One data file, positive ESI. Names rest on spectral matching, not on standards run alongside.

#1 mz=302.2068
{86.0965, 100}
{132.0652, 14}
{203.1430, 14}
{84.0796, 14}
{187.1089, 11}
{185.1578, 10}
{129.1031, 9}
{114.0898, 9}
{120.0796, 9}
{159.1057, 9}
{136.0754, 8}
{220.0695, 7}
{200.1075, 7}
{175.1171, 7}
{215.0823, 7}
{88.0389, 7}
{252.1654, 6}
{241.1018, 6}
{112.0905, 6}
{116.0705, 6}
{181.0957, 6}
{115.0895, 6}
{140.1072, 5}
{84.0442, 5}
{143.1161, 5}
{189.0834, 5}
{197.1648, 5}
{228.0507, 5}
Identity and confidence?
Fragments: 136.0754 C8H10NO+, 132.0652 C5H10NO3+, 129.1031 C6H13N2O+, 116.0705 C5H10NO2+, 88.0389 C3H6NO2+, 86.0965 C5H12N+. Ion formula C14H28N3O4+; adduct and structure open. Confidence 0.94. tR 95 s.
Structure candidates for C14H27N3O4 [M+H]+, most likely first: 0.19 Leu-Gly-Ile, CCC(C)C(NC(=O)CNC(=O)C(N)CC(C)C)C(=O)O | 0.11 Leu-Ala-Val, CC(C)CC(N)C(=O)NC(C)C(=O)NC(C(=O)O)C(C)C | 0.10 Ile-Gly-Ile, CCC(C)C(N)C(=O)NCC(=O)NC(C(=O)O)C(C)CC | 0.08 Ile-Ala-Val, CCC(C)C(N)C(=O)NC(C)C(=O)NC(C(=O)O)C(C)C | 0.07 CC(C)CC(N)C(=O)NCC(=O)NC(CC(C)C)C(=O)O | 0.45 something else

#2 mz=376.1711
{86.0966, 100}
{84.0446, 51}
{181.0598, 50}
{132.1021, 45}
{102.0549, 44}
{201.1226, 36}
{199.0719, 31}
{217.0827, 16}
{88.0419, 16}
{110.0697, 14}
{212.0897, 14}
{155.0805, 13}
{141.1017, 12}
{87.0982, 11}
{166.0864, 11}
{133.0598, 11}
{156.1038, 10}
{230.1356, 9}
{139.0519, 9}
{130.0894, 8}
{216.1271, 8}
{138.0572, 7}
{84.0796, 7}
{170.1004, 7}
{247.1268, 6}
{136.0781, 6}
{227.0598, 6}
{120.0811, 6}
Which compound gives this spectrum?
Ion C15H26N3O8+, likely [M+H]+ of C15H25N3O8; structure open. Confidence 0.91. tR 101 s.
Structure candidates for C15H25N3O8 [M+H]+, most likely first: 0.17 Glu-Asp-Leu, CC(C)CC(NC(=O)C(CC(=O)O)NC(=O)C(N)CCC(=O)O)C(=O)O | 0.08 Glu-Asp-Ile, CCC(C)C(NC(=O)C(CC(=O)O)NC(=O)C(N)CCC(=O)O)C(=O)O | 0.75 something else

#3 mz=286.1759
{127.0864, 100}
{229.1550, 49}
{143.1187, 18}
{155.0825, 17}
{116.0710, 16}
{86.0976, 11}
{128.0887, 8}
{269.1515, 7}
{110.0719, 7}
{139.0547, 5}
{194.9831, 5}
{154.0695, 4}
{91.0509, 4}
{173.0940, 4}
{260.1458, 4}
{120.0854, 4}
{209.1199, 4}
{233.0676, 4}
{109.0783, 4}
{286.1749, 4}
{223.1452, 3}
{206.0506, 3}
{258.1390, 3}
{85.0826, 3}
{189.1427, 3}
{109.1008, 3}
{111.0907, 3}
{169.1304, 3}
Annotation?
Ion C13H24N3O4+, likely [M+H]+ of C13H23N3O4; structure open. Class: Polypeptides. Confidence 0.94. tR 113 s.
Structure candidates for C13H23N3O4 [M+H]+, most likely first: 0.14 Gly-Pro-Ile, CCC(C)C(NC(=O)C1CCCN1C(=O)CN)C(=O)O | 0.13 Gly-Pro-Leu, CC(C)CC(NC(=O)C1CCCN1C(=O)CN)C(=O)O | 0.73 something else

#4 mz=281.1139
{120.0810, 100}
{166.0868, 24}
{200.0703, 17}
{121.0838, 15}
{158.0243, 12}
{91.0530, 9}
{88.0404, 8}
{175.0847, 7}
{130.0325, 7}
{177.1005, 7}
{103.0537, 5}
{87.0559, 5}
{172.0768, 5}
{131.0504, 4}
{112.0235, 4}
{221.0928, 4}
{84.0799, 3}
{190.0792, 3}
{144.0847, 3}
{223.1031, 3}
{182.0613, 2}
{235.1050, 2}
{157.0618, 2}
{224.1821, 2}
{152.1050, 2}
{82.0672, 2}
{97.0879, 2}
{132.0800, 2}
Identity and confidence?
Diagnostic: 120.0810 phenylalanine immonium. [M+H]+ of C13H16N2O5. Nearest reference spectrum Asp-Phe, NC(CC(=O)O)C(=O)NC(Cc1ccccc1)C(=O)O; the fit is partial, so an isomer is as likely. Class: Organic acids and derivatives / Carboxylic acids and derivatives. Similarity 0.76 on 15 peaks. tR 113 s.

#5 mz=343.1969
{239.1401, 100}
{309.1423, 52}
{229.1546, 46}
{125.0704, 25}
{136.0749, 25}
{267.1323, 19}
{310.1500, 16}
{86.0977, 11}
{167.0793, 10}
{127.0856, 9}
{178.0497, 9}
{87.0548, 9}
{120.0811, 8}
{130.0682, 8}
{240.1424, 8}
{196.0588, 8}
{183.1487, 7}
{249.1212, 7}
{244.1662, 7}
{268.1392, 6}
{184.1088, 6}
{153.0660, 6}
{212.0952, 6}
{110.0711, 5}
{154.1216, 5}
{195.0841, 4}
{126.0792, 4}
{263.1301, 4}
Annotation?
Ion C15H27N4O5+, likely [M+H]+ of C15H26N4O5; structure open. Confidence 0.91. tR 115 s.

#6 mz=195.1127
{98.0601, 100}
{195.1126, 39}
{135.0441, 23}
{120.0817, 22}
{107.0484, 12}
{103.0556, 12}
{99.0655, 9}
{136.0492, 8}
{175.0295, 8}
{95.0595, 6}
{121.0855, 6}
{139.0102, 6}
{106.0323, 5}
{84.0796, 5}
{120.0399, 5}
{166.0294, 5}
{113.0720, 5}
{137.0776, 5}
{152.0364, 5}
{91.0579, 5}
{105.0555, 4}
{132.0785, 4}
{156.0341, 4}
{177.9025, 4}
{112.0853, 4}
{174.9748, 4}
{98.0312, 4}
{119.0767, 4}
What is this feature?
Ion formula C10H15N2O2+; adduct and structure open. Confidence 0.94. tR 116 s.

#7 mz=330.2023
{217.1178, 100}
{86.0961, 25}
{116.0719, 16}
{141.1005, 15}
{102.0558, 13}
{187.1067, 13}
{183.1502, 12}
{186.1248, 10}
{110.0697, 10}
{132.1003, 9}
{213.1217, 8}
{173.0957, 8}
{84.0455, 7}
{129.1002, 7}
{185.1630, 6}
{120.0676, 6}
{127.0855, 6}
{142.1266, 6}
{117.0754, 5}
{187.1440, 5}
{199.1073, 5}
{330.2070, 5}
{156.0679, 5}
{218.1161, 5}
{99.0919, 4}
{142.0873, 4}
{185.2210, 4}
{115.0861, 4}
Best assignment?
Fragment formulas: 217.1178 C9H17N2O4+, 187.1067 C8H15N2O3+, 183.1502 C10H19N2O+, 173.0957 C12H13O+, 102.0558 C4H8NO2+, 86.0961 C5H12N+. Ion C15H28N3O5+, likely [M+H]+ of C15H27N3O5; structure open. Confidence 0.96. tR 116 s.

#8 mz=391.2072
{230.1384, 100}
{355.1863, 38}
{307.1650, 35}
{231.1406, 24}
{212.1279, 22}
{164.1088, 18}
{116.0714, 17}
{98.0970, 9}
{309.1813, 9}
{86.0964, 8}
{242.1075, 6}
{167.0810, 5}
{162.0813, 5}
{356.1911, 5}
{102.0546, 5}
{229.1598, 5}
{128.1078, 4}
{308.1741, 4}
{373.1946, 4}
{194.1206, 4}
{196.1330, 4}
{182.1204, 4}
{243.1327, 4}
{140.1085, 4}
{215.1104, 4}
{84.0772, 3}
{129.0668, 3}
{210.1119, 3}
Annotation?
Peaks explained: 355.1863 C17H27N2O6+, 230.1384 C11H20NO4+. Ion C17H31N2O8+, likely [M+H]+ of C17H30N2O8; structure open. Class: Carboxylic acids and derivatives. Confidence 0.92. tR 129 s.
Structure candidates for C17H30N2O8 [M+H]+, most likely first: 0.17 CC(C)CC(NCC(=O)C(O)C(O)C(O)CO)C(=O)N1CCCC1C(=O)O (in silico) | 0.03 CCC(C)C(NCC(=O)C(O)C(O)C(O)CO)C(=O)N1CCCC1C(=O)O (in silico) | 0.80 something else

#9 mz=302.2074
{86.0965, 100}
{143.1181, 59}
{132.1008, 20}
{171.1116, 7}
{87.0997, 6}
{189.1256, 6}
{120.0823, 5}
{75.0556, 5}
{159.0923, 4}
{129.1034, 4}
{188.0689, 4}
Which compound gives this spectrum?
Fragments: 143.1181 C7H15N2O+, 86.0965 C5H12N+. Ion C14H28N3O4+, likely [M+H]+ of C14H27N3O4; structure open. Confidence 0.97. tR 152 s.
Structure candidates for C14H27N3O4 [M+H]+, most likely first: 0.13 CC(C)CC(N)C(=O)NCC(=O)NC(CC(C)C)C(=O)O | 0.08 Leu-Gly-Ile, CCC(C)C(NC(=O)CNC(=O)C(N)CC(C)C)C(=O)O | 0.07 Ile-Gly-Leu, CCC(C)C(N)C(=O)NCC(=O)NC(CC(C)C)C(=O)O | 0.05 Ile-Gly-Ile, CCC(C)C(N)C(=O)NCC(=O)NC(C(=O)O)C(C)CC | 0.67 something else

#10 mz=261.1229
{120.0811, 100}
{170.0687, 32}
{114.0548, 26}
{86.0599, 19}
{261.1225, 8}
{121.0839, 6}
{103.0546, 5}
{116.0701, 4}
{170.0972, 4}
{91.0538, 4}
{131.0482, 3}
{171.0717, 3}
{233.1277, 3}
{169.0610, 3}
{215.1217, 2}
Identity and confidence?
[M+H]+ of C14H16N2O3. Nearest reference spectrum cyclo(Phe-4-Hyp), O=C1NC(Cc2ccccc2)C(=O)N2CC(O)CC12; the fit is partial, so an isomer is as likely. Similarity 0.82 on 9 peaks. tR 153 s.

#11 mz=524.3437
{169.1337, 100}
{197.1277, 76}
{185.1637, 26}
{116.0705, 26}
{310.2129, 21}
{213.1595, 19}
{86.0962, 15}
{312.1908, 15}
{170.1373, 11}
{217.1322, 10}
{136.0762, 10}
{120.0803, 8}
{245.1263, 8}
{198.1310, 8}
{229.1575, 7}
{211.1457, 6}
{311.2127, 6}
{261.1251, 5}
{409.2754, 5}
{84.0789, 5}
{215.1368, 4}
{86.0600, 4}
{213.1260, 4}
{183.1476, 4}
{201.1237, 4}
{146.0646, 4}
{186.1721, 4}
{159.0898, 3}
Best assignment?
Ion C26H46N5O6+, likely [M+H]+ of C26H45N5O6; structure open. Confidence 0.97. tR 159 s.
Structure candidates for C26H45N5O6 [M+H]+, most likely first: 0.45 CC(C)CC(NC(=O)C(N)C(C)C)C(=O)N1CCCC1C(=O)NC(C(=O)N1CCCC1C(=O)O)C(C)C | 0.05 CCC(C)C(NC(=O)C(N)C(C)C)C(=O)N1CCCC1C(=O)NC(C(=O)N1CCCC1C(=O)O)C(C)C (in silico) | 0.50 something else

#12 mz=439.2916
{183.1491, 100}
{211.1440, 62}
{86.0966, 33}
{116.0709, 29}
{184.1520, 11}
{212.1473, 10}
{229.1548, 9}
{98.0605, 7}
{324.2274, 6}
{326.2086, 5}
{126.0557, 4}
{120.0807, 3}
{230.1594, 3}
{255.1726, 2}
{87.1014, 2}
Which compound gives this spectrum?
Main product ions: 211.1440 C11H19N2O2+, 183.1491 C10H19N2O+, 86.0966 C5H12N+. Ion C22H39N4O5+, likely [M+H]+ of C22H38N4O5; structure open. Class: Polypeptides. Confidence 0.98. tR 160 s.
Structure candidates for C22H38N4O5 [M+H]+, most likely first: 0.07 CC(C)CC(N)C(=O)N1CCCC1C(=O)NC(CC(C)C)C(=O)N1CCCC1C(=O)O (in silico) | 0.04 CCC(C)C(N)C(=O)N1CCCC1C(=O)NC(CC(C)C)C(=O)N1CCCC1C(=O)O (in silico) | 0.03 CCC(C)C(NC(=O)C1CCCN1C(=O)C(N)CC(C)C)C(=O)N1CCCC1C(=O)O (in silico) | 0.86 something else

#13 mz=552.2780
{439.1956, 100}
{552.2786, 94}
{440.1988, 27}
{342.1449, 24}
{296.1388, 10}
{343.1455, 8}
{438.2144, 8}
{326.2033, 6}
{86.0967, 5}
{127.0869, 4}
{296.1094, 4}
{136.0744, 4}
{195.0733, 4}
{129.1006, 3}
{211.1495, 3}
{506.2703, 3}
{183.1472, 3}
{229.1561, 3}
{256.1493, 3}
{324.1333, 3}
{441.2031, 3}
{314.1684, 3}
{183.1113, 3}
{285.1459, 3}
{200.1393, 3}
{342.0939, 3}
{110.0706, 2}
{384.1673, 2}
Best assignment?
Peaks explained: 296.1388 C17H18N3O2+, 127.0869 C6H11N2O+, 86.0967 C5H12N+. Ion C27H39N5NaO6+, likely [M+Na]+ of C27H39N5O6; structure open. Class: Polypeptides. Confidence 0.96. tR 170 s.
Structure candidates for C27H39N5O6 [M+Na]+, most likely first: 0.48 CCC(C)C(NC(=O)C1CCCN1C(=O)C(Cc1ccccc1)NC(=O)C1CCCN1C(=O)CN)C(=O)O | 0.11 CC(C)CC(NC(=O)C1CCCN1C(=O)C(Cc1ccccc1)NC(=O)C1CCCN1C(=O)CN)C(=O)O | 0.41 something else

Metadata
Organism or sample type: Prevotella nigrescens
Mass spectrometer: maXis
Study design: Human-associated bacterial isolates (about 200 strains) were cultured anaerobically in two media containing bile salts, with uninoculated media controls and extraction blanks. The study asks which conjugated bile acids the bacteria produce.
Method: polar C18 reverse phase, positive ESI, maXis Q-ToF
Strain: Prevotella nigrescens CC14M
Extract: methanol
Material: bacterial culture
Medium: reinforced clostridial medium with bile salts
Time: 72 h anaerobic incubation
Title: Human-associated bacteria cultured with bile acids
